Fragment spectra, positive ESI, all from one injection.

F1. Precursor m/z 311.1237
136.0762|100 [C8H10NO+ (C6H9NO5 lost)] 311.1264|44 [precursor] 70.0660|17 [C4H8N+] 214.1275|16 247.1085|12 [C13H15N2O3+ (CH2O2 + H2O lost)] 213.1241|11 [C10H17N2O3+ (C4H2O3 lost)] 293.1520|10 110.0719|10 148.0610|9 [C5H10NO4+ (C9H9NO2 lost)] 293.1159|9 86.0972|7 [C5H12N+] 194.1182|7 [C11H16NO2+ (C3H3NO4 lost)] 156.0776|6 84.0451|6 [C4H6NO+] 126.0556|5 [C6H8NO2+ (C8H11NO4 lost)] 165.1028|4 [C9H13N2O+ (C5H6O5 lost)] 81.0342|4 [C5H5O+]
Interpretation: Likely formula C14H18N2O6 ([M+H]+, ion C14H19N2O6+). Likely class: Carboxylic acids and derivatives. Confidence 0.92. RT = 314 s.
Chance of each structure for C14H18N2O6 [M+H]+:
  tyrosylglutamic acid, NC(Cc1ccc(O)cc1)C(=O)NC(CCC(=O)O)C(=O)O: 0.49
  other: 0.51

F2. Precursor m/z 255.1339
255.1357|100 [precursor] 210.1131|59 [C11H16NO3+ (CH3NO lost)] 237.1247|22 [C12H17N2O3+ (H2O lost)] 177.1020|18 97.0291|13 [C5H5O2+ (C7H14N2O2 lost)] 195.1132|13 [C10H15N2O2+ (C2H4O2 lost)] 156.0774|11 238.0719|11 199.1082|10 [C9H15N2O3+ (C3H4O lost)] 70.0660|9 [C4H8N+ (C8H11NO4 lost)] 112.0400|9 [C5H6NO2+ (C7H13NO2 lost)] 192.0661|9 [C10H10NO3+ (C2H9NO lost)] 238.1086|8 [C12H16NO4+ (NH3 lost)] 153.1027|7 [C8H13N2O+ (C4H6O3 lost)] 237.0890|7 86.0608|6 [C4H8NO+ (C8H11NO3 lost)] 85.0292|6 [C4H5O2+ (C8H14N2O2 lost)] 126.0553|5 [C6H8NO2+ (C6H11NO2 lost)] 209.0939|4 [C10H13N2O3+ (C2H6O lost)] 142.0503|4 [C6H8NO3+ (C6H11NO lost)] 84.0817|4 [C5H10N+ (C7H9NO4 lost)] 110.0717|4
Interpretation: Best ion formula, uncertain: C12H19N2O4+. Confidence 0.87. RT = 305 s

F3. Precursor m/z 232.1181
88.0765|100 [C4H10NO+ (C6H8O4 lost)] 214.1082|96 [C10H16NO4+ (H2O lost)] 232.1191|95 [precursor] 100.0764|38 [C5H10NO+ (C5H8O4 lost)] 127.0396|20 [C6H7O3+ (C4H11NO2 lost)] 166.0869|14 [C9H12NO2+ (CH6O3 lost)] 143.0583|10 69.0344|8 [C4H5O+ (C6H13NO4 lost)] 85.0293|8 [C4H5O2+ (C6H13NO3 lost)] 97.0292|7 [C5H5O2+ (C5H13NO3 lost)] 154.0869|7 [C8H12NO2+ (C2H6O3 lost)] 172.0975|7 [C8H14NO3+ (C2H4O2 lost)] 161.0691|7 70.0660|6 [C4H8N+ (C6H10O5 lost)] 108.0451|5 [C6H6NO+ (C4H12O4 lost)] 99.0448|5 [C5H7O2+ (C5H11NO3 lost)] 126.0556|5 [C6H8NO2+ (C4H10O3 lost)]
Interpretation: Ion formula C10H18NO5+; adduct and structure open. Confidence 1.00. RT = 299 s

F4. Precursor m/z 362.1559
187.1085|100 [C8H15N2O3+ (C6H9NO5 lost)] 70.0660|52 [C4H8N+] 72.0816|47 [C4H10N+] 230.1399|41 [C11H20NO4+ (C3H4N2O4 lost)] 130.0869|38 [C6H12NO2+] 274.1409|35 [C11H20N3O5+ (C3H4O3 lost)] 137.0603|31 [C8H9O2+] 86.0973|28 [C5H12N+] 182.0818|27 [C9H12NO3+ (C5H12N2O5 lost)] 316.1504|27 148.0611|25 [C5H10NO4+] 194.0820|23 [C10H12NO3+ (C4H12N2O5 lost)] 97.0291|23 [C5H5O2+] 298.1401|19 [C13H20N3O5+ (CH2O2 + H2O lost)] 110.0711|18 [C5H8N3+] 86.0609|17 [C4H8NO+] 212.0926|16 [C10H14NO4+ (C4H10N2O4 lost)] 257.1127|15 84.0817|15 [C5H10N+] 256.1299|14 [C11H18N3O4+ (C3H6O4 lost)] 230.1032|13 [C10H16NO5+ (C4H8N2O3 lost)] 81.0343|13 [C5H5O+]
Interpretation: Likely formula C14H23N3O8 ([M+H]+, ion C14H24N3O8+). Confidence 0.98. RT = 307 s

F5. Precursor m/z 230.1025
86.0608|100 [C4H8NO+ (C6H8O4 lost)] 194.0812|94 [C10H12NO3+ (2 H2O lost)] 98.0608|73 [C5H8NO+ (C5H8O4 lost)] 86.0972|51 [C5H12N+ (C5H4O5 lost)] 98.0971|51 [C6H12N+ (C4H4O5 lost)] 212.0918|46 [C10H14NO4+ (H2O lost)] 182.0820|44 [C9H12NO3+ (CH4O2 lost)] 170.1181|34 97.0291|31 [C5H5O2+ (C5H11NO3 lost)] 194.1007|29 128.1075|24 [C7H14NO+ (C3H2O4 lost)] 212.1289|22 230.1051|20 [precursor] 212.1113|18 69.0344|13 [C4H5O+ (C6H11NO4 lost)] 70.0659|10 [C4H8N+ (C6H8O5 lost)] 111.0446|10 [C6H7O2+ (C4H9NO3 lost)] 85.0291|10 [C4H5O2+ (C6H11NO3 lost)] 99.0448|10 [C5H7O2+ (C5H9NO3 lost)] 166.0869|10 [C9H12NO2+ (CH2O2 + H2O lost)] 174.0768|9 [C7H12NO4+ (C3H4O lost)] 81.0343|8 [C5H5O+ (C5H11NO4 lost)]
Interpretation: Ion formula C10H16NO5+; adduct and structure open. Confidence 1.00. RT = 308 s

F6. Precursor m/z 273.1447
273.1448|100 [precursor] 213.1241|12 [C10H17N2O3+ (C2H4O2 lost)] 72.0816|8 [C4H10N+] 191.0822|7 [C10H11N2O2+ (C2H10O3 lost)] 255.0979|7 97.0292|6 [C5H5O2+ (C7H16N2O3 lost)] 130.0504|6 [C5H8NO3+ (C7H13NO2 lost)] 183.1134|6 [C9H15N2O2+ (C3H6O3 lost)] 70.0660|5 [C4H8N+] 255.1340|5 209.0928|5 [C10H13N2O3+ (C2H8O2 lost)] 171.1497|4 [C9H19N2O+ (C3H2O4 lost)] 195.0777|4 [C9H11N2O3+ (C3H10O2 lost)] 237.0874|4 84.0816|4 [C5H10N+ (C7H11NO5 lost)] 227.1031|4 [C10H15N2O4+ (C2H6O lost)] 195.1129|3 [C10H15N2O2+ (C2H6O3 lost)] 111.0923|3 [C6H11N2+ (C6H10O5 lost)] 86.0972|2 [C5H12N+ (C7H9NO5 lost)] 238.0714|2 227.1402|2 [C11H19N2O3+ (CH2O2 lost)] 130.0867|2 [C6H12NO2+ (C6H9NO3 lost)]
Interpretation: Ion formula C12H21N2O5+; adduct and structure open. Confidence 0.99. RT = 300 s

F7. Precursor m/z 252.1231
206.1180|100 [C12H16NO2+ (CH2O2 lost)] 252.1244|94 [precursor] 70.0660|77 [C4H8N+ (C9H10O4 lost)] 234.0889|65 [C13H14O4+•] 110.0719|33 81.0343|30 [C5H5O+ (C8H13NO3 lost)] 156.0773|28 86.0972|25 [C5H12N+ (C8H6O4 lost)] 206.0813|21 [C11H12NO3+ (C2H6O lost)] 165.0548|19 [C9H9O3+ (C4H9NO lost)] 177.0669|17 97.0292|17 [C5H5O2+ (C8H13NO2 lost)] 69.0343|16 [C4H5O+ (C9H13NO3 lost)] 121.0653|16 [C8H9O+ (C5H9NO3 lost)] 234.1145|15 [C13H16NO3+ (H2O lost)] 84.0816|13 [C5H10N+ (C8H8O4 lost)] 162.0913|13 [C10H12NO+ (C3H6O3 lost)] 135.0686|13 [C8H9NO+•] 115.0394|13 [C5H7O3+ (C8H11NO lost)] 116.0711|11 [C5H10NO2+ (C8H8O2 lost)] 85.0291|11 [C4H5O2+ (C9H13NO2 lost)] 235.1207|11 [C13H17NO3+•]
Interpretation: Likely formula C13H17NO4 ([M+H]+, ion C13H18NO4+). Confidence 0.86. RT = 302 s

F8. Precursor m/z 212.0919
212.0921|100 [precursor] 194.0817|26 [C10H12NO3+ (H2O lost)] 195.1133|18 98.0607|13 [C5H8NO+ (C5H6O3 lost)] 97.0291|9 [C5H5O2+ (C5H9NO2 lost)] 124.0398|8 [C6H6NO2+ (C4H8O2 lost)] 152.0710|6 [C8H10NO2+ (C2H4O2 lost)] 86.0608|6 [C4H8NO+ (C6H6O3 lost)] 177.1029|6 70.0659|4 [C4H8N+ (C6H6O4 lost)] 121.0652|4 [C8H9O+ (C2H5NO3 lost)] 72.0816|3 [C4H10N+ (C6H4O4 lost)] 166.0866|3 [C9H12NO2+ (CH2O2 lost)] 135.0921|2 195.0808|2 176.0711|2 [C10H10NO2+ (2 H2O lost)] 182.0814|2 [C9H12NO3+ (CH2O lost)] 148.0762|2 [C9H10NO+ (CH2O2 + H2O lost)] 156.0773|2 86.0971|2 194.1175|2 149.1078|2
Interpretation: Ion formula C10H14NO4+; adduct and structure open. Confidence 1.00. May be an in-source fragment of F4. RT = 305 s

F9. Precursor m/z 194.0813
194.0816|100 [precursor] 150.0917|50 [C9H12NO+ (CO2 lost)] 152.0710|32 [C8H10NO2+ (C2H2O lost)] 148.0761|11 [C9H10NO+ (CH2O2 lost)] 122.0969|10 [C8H12N+ (C2O3 lost)] 140.0347|6 [C6H6NO3+ (C4H6 lost)] 125.0714|3 122.0242|2 [C6H4NO2+ (C4H8O lost)] 134.0605|2 [C8H8NO+ (C2H4O2 lost)]
Interpretation: Ion formula C10H12NO3+; adduct and structure open. Confidence 1.00. RT = 311 s

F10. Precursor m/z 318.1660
86.0972|100 [C5H12N+] 157.1341|28 [C8H17N2O+ (C5H7NO5 lost)] 72.0816|23 [C4H10N+] 205.0827|23 [C7H13N2O5+ (C6H11NO lost)] 201.1239|19 [C9H17N2O3+ (C4H7NO3 lost)] 102.0557|19 [C4H8NO2+] 215.1399|12 [C10H19N2O3+ (C3H5NO3 lost)] 185.1291|11 [C9H17N2O2+ (C4H7NO4 lost)] 187.0727|10 [C7H11N2O4+ (C6H13NO2 lost)] 300.1256|8 134.0453|6 [C4H8NO4+ (C9H16N2O2 lost)] 201.0891|6 258.1179|6 222.0968|5 158.1180|5 [C8H16NO2+ (C5H8N2O4 lost)] 198.0957|5 70.0660|5 [C4H8N+] 318.1631|5 240.1070|4
Interpretation: Likely formula C13H23N3O6 ([M+H]+, ion C13H24N3O6+). Confidence 0.95. RT = 313 s

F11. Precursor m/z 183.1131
183.1133|100 [precursor] 165.1028|54 [C9H13N2O+ (H2O lost)] 123.0922|12 [C7H11N2+ (C2H4O2 lost)] 165.0771|10 135.0922|8 [C8H11N2+ (CH4O2 lost)] 113.9642|5 123.0447|3 [C7H7O2+ (C2H8N2 lost)] 141.9591|3 139.0872|3 [C7H11N2O+ (C2H4O lost)] 69.0344|3 [C4H5O+ (C5H10N2O lost)] 155.0108|2 98.9849|2
Interpretation: Ion formula C9H15N2O2+; adduct and structure open. Confidence 0.95. RT = 311 s

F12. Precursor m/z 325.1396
325.1405|100 [precursor] 70.0660|20 [C4H8N+] 307.1306|16 [C15H19N2O5+ (H2O lost)] 150.0919|13 [C9H12NO+ (C6H9NO5 lost)] 169.1342|10 [C9H17N2O+ (C6H4O5 lost)] 81.0343|10 [C5H5O+] 85.0293|7 [C4H5O2+] 178.0870|6 [C10H12NO2+ (C5H9NO4 lost)] 97.0292|6 [C5H5O2+] 163.0873|6 [C9H11N2O+ (C6H10O5 lost)] 289.1186|4 [C15H17N2O4+ (2 H2O lost)] 84.0816|4 [C5H10N+] 110.0716|4 127.0397|4 [C6H7O3+ (C9H14N2O3 lost)] 86.0972|4 [C5H12N+] 72.0817|3 [C4H10N+] 116.0713|3 [C5H10NO2+] 197.1287|3 [C10H17N2O2+ (C5H4O4 lost)] 69.0342|3 [C4H5O+] 261.1239|2 [C14H17N2O3+ (CH2O2 + H2O lost)] 279.0970|2 164.1071|2 [C10H14NO+ (C5H7NO5 lost)]
Interpretation: Ion formula C15H21N2O6+; adduct and structure open. Confidence 0.93. RT = 311 s

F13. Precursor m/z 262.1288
244.1192|100 [C11H18NO5+ (H2O lost)] 216.1238|16 [C10H18NO4+ (CH2O2 lost)] 86.0972|13 [C5H12N+ (C6H8O6 lost)] 70.0660|12 [C4H8N+ (C7H12O6 lost)] 72.0817|11 [C4H10N+ (C7H10O6 lost)] 166.0868|8 [C9H12NO2+ (C2H8O4 lost)] 130.0502|8 [C5H8NO3+ (C6H12O3 lost)] 184.0970|8 [C9H14NO3+ (C2H6O3 lost)] 262.1313|7 [precursor] 84.0815|6 [C5H10N+ (C6H10O6 lost)] 245.1221|6 110.0718|5 97.0292|5 [C5H5O2+ (C6H15NO4 lost)] 87.1006|5 202.0871|4 112.0762|4 [C6H10NO+ (C5H10O5 lost)] 202.1085|4 [C9H16NO4+ (C2H4O2 lost)]
Interpretation: Likely formula C11H19NO6 ([M+H]+, ion C11H20NO6+). Likely class: Carboxylic acids and derivatives. Confidence 0.86. RT = 307 s

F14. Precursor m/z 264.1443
200.1285|100 [C10H18NO3+ (CH2O2 + H2O lost)] 246.1345|70 [C11H20NO5+ (H2O lost)] 228.1239|66 [C11H18NO4+ (2 H2O lost)] 86.0972|45 [C5H12N+ (C6H10O6 lost)] 218.1397|33 [C10H20NO4+ (CH2O2 lost)] 246.1000|21 232.0837|16 182.1182|12 [C10H16NO2+ (CH6O4 lost)] 131.0582|12 132.1023|11 [C6H14NO2+ (C5H8O4 lost)] 81.0342|10 [C5H5O+ (C6H17NO5 lost)] 182.0815|9 [C9H12NO3+ (C2H10O3 lost)] 110.0718|9 213.0990|8 136.0626|8 97.0291|7 [C5H5O2+ (C6H17NO4 lost)] 88.0401|7 [C3H6NO2+ (C8H16O4 lost)] 115.0395|7 [C5H7O3+ (C6H15NO3 lost)] 70.0660|7 [C4H8N+ (C7H14O6 lost)] 73.0292|6 [C3H5O2+ (C8H17NO4 lost)] 144.1025|6 [C7H14NO2+ (C4H8O4 lost)] 69.0343|6 [C4H5O+ (C7H17NO5 lost)]
Interpretation: Likely formula C11H21NO6 ([M+H]+, ion C11H22NO6+). Likely class: Carboxylic acids and derivatives. Confidence 0.94. RT = 310 s.
Chance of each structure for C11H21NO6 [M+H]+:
  CC(C)CC(NCC(=O)C(O)C(O)CO)C(=O)O: 0.42
  CC(C)CC(NCC1(O)OCC(O)C1O)C(=O)O (in silico): 0.06
  CCC(C)C(NCC(=O)C(O)C(O)CO)C(=O)O: 0.04
  other: 0.48

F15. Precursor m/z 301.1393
301.1412|100 [precursor] 157.0978|86 [C7H13N2O2+ (C6H8O4 lost)] 283.1326|67 223.1087|52 [C11H15N2O3+ (C2H6O3 lost)] 207.1136|45 [C11H15N2O2+ (C2H6O4 lost)] 115.0872|37 [C5H11N2O+ (C8H10O5 lost)] 265.1187|35 [C13H17N2O4+ (2 H2O lost)] 70.0660|32 [C4H8N+] 259.1293|19 [C11H19N2O5+ (C2H2O lost)] 284.1145|18 [C13H18NO6+ (NH3 lost)] 97.0292|14 [C5H5O2+] 256.0636|14 253.1187|14 [C12H17N2O4+ (CH4O2 lost)] 255.1349|14 [C12H19N2O4+ (CH2O2 lost)] 241.1193|14 [C11H17N2O4+ (C2H4O2 lost)] 72.0816|14 [C4H10N+] 128.0712|12 [C6H10NO2+ (C7H11NO4 lost)] 235.1076|12 84.0816|12 [C5H10N+] 110.0720|11 86.0971|11 [C5H12N+] 195.1134|11 [C10H15N2O2+ (C3H6O4 lost)]
Interpretation: Ion formula C13H21N2O6+; adduct and structure open. Likely class: Carboxylic acids and derivatives. May be an in-source fragment. Confidence 0.97. RT = 314 s

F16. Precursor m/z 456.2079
276.1452|100 [C12H22NO6+ (C6H12O6 lost)] 258.1344|52 [C12H20NO5+ (C6H14O7 lost)] 230.1396|27 [C11H20NO4+] 144.1024|21 [C7H14NO2+] 210.1133|19 [C11H16NO3+] 132.1025|16 [C6H14NO2+] 88.0401|15 [C3H6NO2+] 85.0292|11 [C4H5O2+] 248.1501|9 [C11H22NO5+] 86.0973|8 [C5H12N+] 127.0396|7 [C6H7O3+] 392.1942|6 [C17H30NO9+ (CH2O2 + H2O lost)] 145.0502|6 [C6H9O4+] 438.2037|6 97.0292|4 [C5H5O2+]
Interpretation: Likely formula C18H33NO12 ([M+H]+, ion C18H34NO12+). Confidence 0.97. RT = 309 s.
Chance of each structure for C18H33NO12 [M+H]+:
  CC(C)CC(NCC1(O)OCC(O)C(OC2OC(CO)C(O)C(O)C2O)C1O)C(=O)O: 0.23
  CC(C)CC(NCC1(O)OC(CO)C(OC2OC(CO)C(O)C(O)C2O)C1O)C(=O)O: 0.13
  other: 0.64

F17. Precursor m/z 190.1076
144.1023|100 [C7H14NO2+ (CH2O2 lost)] 87.1004|52 86.0972|38 [C5H12N+ (C3H4O4 lost)] 88.0401|11 [C3H6NO2+ (C5H10O2 lost)] 190.1074|5 [precursor] 98.0971|5 [C6H12N+ (C2H4O4 lost)]
Interpretation: Ion formula C8H16NO4+; adduct and structure open. Likely class: Carboxylic acids and derivatives. Confidence 1.00. RT = 303 s

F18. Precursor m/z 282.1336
81.0342|100 [C5H5O+] 282.1342|73 [precursor] 70.0660|17 [C4H8N+] 184.0974|12 [C9H14NO3+ (C5H6O2 lost)] 121.0653|8 [C8H9O+ (C6H11NO4 lost)] 110.0719|6 264.1235|5 [C14H18NO4+ (H2O lost)] 271.1044|4
Interpretation: Best ion formula, uncertain: C14H20NO5+. Confidence 0.65. RT = 311 s

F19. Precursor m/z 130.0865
84.0452|100 [C4H6NO+ (C2H6O lost)] 88.0765|66 [C4H10NO+ (C2H2O lost)] 78.9978|11 84.0816|11 [C5H10N+ (CH2O2 lost)] 130.0867|8 [precursor] 70.0659|6 [C4H8N+ (C2H4O2 lost)] 97.0084|6
Interpretation: Ion formula C6H12NO2+; adduct and structure open. May be an in-source fragment. Confidence 1.00. RT = 310 s

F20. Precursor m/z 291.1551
144.1024|100 [C7H14NO2+ (C5H9NO4 lost)] 148.0610|32 [C5H10NO4+ (C7H13NO2 lost)] 116.0712|26 [C5H10NO2+ (C7H13NO4 lost)] 102.0557|16 [C4H8NO2+ (C8H15NO4 lost)] 130.0504|12 [C5H8NO3+ (C7H15NO3 lost)] 70.0659|12 [C4H8N+] 109.0290|11 [C6H5O2+ (C6H18N2O4 lost)] 206.0821|9 [C11H12NO3+ (CH11NO3 lost)] 144.0664|9 [C6H10NO3+ (C6H13NO3 lost)] 72.0816|9 [C4H10N+] 274.1323|8 86.0972|8 [C5H12N+] 84.0451|7 [C4H6NO+] 110.0717|6 84.0815|6 [C5H10N+] 81.0343|6 [C5H5O+] 196.0974|5 [C10H14NO3+ (C2H9NO3 lost)] 97.0291|5 [C5H5O2+ (C7H18N2O4 lost)] 88.0402|5 [C3H6NO2+] 275.1391|4 245.1150|4 [C10H17N2O5+ (C2H6O lost)] 86.0609|4 [C4H8NO+]
Interpretation: Best ion formula, uncertain: C12H23N2O6+. Confidence 0.84. RT = 315 s

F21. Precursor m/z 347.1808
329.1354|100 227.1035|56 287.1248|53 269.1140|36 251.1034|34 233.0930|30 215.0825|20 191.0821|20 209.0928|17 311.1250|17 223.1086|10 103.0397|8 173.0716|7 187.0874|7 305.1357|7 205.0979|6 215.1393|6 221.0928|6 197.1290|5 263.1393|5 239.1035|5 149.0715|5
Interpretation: Unknown. RT = 299 s

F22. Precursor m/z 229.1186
229.1194|100 [precursor] 193.0977|39 [C10H13N2O2+ (2 H2O lost)] 211.1085|34 [C10H15N2O3+ (H2O lost)] 183.1134|17 [C9H15N2O2+ (CH2O2 lost)] 163.0872|10 [C9H11N2O+ (CH6O3 lost)] 194.0820|10 [C10H12NO3+ (H2O + NH3 lost)] 69.0343|9 [C4H5O+ (C6H12N2O3 lost)] 97.0291|9 [C5H5O2+ (C5H12N2O2 lost)] 211.1434|8 86.0608|6 [C4H8NO+ (C6H9NO3 lost)] 72.0816|6 [C4H10N+ (C6H7NO4 lost)] 98.0608|6 [C5H8NO+ (C5H9NO3 lost)] 181.0977|6 [C9H13N2O2+ (CH4O2 lost)] 151.0870|6 [C8H11N2O+ (C2H6O3 lost)] 212.0923|5 [C10H14NO4+ (NH3 lost)] 151.1233|5 [C9H15N2+ (CH2O4 lost)] 86.0972|5 [C5H12N+ (C5H5NO4 lost)] 182.0818|4 [C9H12NO3+ (CH5NO lost)] 175.0871|3 [C10H11N2O+ (3 H2O lost)] 102.0557|3 [C4H8NO2+ (C6H9NO2 lost)] 130.0867|3 [C6H12NO2+ (C4H5NO2 lost)] 85.0291|3 [C4H5O2+ (C6H12N2O2 lost)]
Interpretation: Ion formula C10H17N2O4+; adduct and structure open. Confidence 0.97. RT = 312 s

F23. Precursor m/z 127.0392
127.0396|100 [precursor] 109.0291|23 [C6H5O2+ (H2O lost)] 81.0343|10 [C5H5O+ (CH2O2 lost)] 71.0500|6 [C4H7O+ (C2O2 lost)] 55.0187|6 [C3H3O+ (C3H4O2 lost)] 53.0395|4 [C4H5+ (C2H2O3 lost)] 82.0659|4 109.0478|3 99.0448|3 [C5H7O2+ (CO lost)] 110.0244|2 69.0343|1 [C4H5O+ (C2H2O2 lost)] 100.0763|1 57.0343|1 [C3H5O+ (C3H2O2 lost)] 84.0451|1
Interpretation: Ion formula C6H7O3+; adduct and structure open. Confidence 1.00. RT = 303 s

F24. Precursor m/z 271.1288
271.1302|100 [precursor] 253.1189|57 [C12H17N2O4+ (H2O lost)] 235.1084|31 [C12H15N2O3+ (2 H2O lost)] 217.0980|30 [C12H13N2O2+ (3 H2O lost)] 254.1012|19 189.1029|16 [C11H13N2O+ (CH6O4 lost)] 175.0872|13 [C10H11N2O+ (C2H8O4 lost)] 223.1085|10 [C11H15N2O3+ (CH4O2 lost)] 193.0977|9 [C10H13N2O2+ (C2H6O3 lost)] 70.0660|8 [C4H8N+] 173.0927|7 [C7H13N2O3+ (C5H6O2 lost)] 207.1133|6 [C11H15N2O2+ (CH2O2 + H2O lost)] 205.0981|6 [C11H13N2O2+ (CH6O3 lost)] 187.0878|6 [C11H11N2O+ (CH8O4 lost)] 97.0291|6 [C5H5O2+ (C7H14N2O3 lost)] 142.0868|4 [C7H12NO2+ (C5H7NO3 lost)] 181.0976|4 [C9H13N2O2+ (C3H6O3 lost)] 86.0972|4 [C5H12N+ (C7H7NO5 lost)] 72.0816|4 [C4H10N+ (C8H9NO5 lost)] 110.0718|4 211.1086|4 [C10H15N2O3+ (C2H4O2 lost)] 225.1246|3 [C11H17N2O3+ (CH2O2 lost)]
Interpretation: Ion formula C12H19N2O5+; adduct and structure open. Confidence 0.99. RT = 313 s

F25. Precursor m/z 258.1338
258.1342|100 [precursor] 212.1288|70 [C11H18NO3+ (CH2O2 lost)] 143.0582|38 97.0292|29 [C5H5O2+ (C7H15NO3 lost)] 210.1132|28 [C11H16NO3+ (CH4O2 lost)] 88.0401|20 [C3H6NO2+ (C9H14O3 lost)] 164.1076|19 [C10H14NO+ (C2H6O4 lost)] 136.0762|18 [C8H10NO+ (C4H10O4 lost)] 86.0972|16 [C5H12N+ (C7H8O5 lost)] 111.0447|15 [C6H7O2+ (C6H13NO3 lost)] 178.1233|14 [C11H16NO+ (CH4O4 lost)] 168.1025|13 [C9H14NO2+ (C3H6O3 lost)] 196.1336|11 [C11H18NO2+ (CH2O3 lost)] 112.0400|9 [C5H6NO2+ (C7H14O3 lost)] 81.0343|9 [C5H5O+ (C7H15NO4 lost)] 194.1181|8 [C11H16NO2+ (CH2O2 + H2O lost)] 72.0816|7 [C4H10N+ (C8H10O5 lost)] 70.0660|6 [C4H8N+ (C8H12O5 lost)] 84.0452|6 [C4H6NO+ (C8H14O4 lost)] 240.1237|5 [C12H18NO4+ (H2O lost)] 196.0983|5 [C10H14NO3+ (C2H6O2 lost)] 156.0656|5 [C7H10NO3+ (C5H10O2 lost)]
Interpretation: Ion formula C12H20NO5+; adduct and structure open. Likely class: Carboxylic acids and derivatives. Confidence 1.00. RT = 304 s

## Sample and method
Source given for the study: cereal vinegar sediment (food)
Mass spectrometer: Q Exactive HF-X
Sample: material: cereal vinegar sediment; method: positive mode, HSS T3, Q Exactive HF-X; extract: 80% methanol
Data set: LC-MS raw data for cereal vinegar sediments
Keywords: cereal vinegar sediment, LC-MS
